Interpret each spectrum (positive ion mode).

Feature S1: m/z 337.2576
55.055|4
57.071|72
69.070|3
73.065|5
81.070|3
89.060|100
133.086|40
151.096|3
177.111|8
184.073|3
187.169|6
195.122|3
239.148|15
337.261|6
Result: Likely formula C17H36O6 ([M+H]+, ion C17H37O6+). Class: Organooxygen compounds. RT = 3.8 min.
Peak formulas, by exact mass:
  55.055 C4H7+
  57.071 C4H9+
  73.065 C4H9O+
  89.060 C4H9O2+
  187.169 C11H23O2+
  239.148 C10H23O6+
  337.261 precursor
Possible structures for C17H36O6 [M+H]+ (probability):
  2-[2-[2-[2-(2-heptoxyethoxy)ethoxy]ethoxy]ethoxy]ethanol, CCCCCCCOCCOCCOCCOCCOCCO, p=0.48
  CCC(C)CCCOCCOCCOCCOCCOCCO, p=0.03
  other, p=0.49

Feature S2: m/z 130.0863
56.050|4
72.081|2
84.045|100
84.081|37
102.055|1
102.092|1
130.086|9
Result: Likely formula C6H11NO2 ([M+H]+, ion C6H12NO2+). Class: Carboxylic acids and derivatives. RT = 3.3 min.
Peak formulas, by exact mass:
  56.050 C3H6N+
  84.045 C4H6NO+
  84.081 C5H10N+
  130.086 precursor
Possible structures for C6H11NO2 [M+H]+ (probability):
  Pipecolic acid, O=C(O)C1CCCCN1, p=0.38
  other, p=0.62

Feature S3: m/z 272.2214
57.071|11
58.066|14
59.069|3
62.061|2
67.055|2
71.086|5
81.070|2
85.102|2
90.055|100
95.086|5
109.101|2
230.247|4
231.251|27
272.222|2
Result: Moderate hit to N-Dodecanoyl-N-methylglycine, C(CCCCCCCC)CCC(=O)N(C)CC(=O)O; C15H29NO3 as [M+H]+. The formula is firmer than the structure. The isomer CCCCCCCCCCCC(=O)NC(C)C(=O)O fits about as well. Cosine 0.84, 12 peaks. RT = 3.5 min.
Peak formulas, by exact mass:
  57.071 C4H9+
  67.055 C5H7+
  71.086 C5H11+
  81.070 C6H9+
  85.102 C6H13+
  90.055 C3H8NO2+
  95.086 C7H11+
  109.101 C8H13+
  272.222 precursor

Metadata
Species: Mus musculus
MS platform: q-exactive plus
Treatment: uninfected control
Material: left ventricle, outer wall
Health: healthy control
Dataset: chronic-stage Chagas disease - inner vs outer left ventricle (mouse)
Tags: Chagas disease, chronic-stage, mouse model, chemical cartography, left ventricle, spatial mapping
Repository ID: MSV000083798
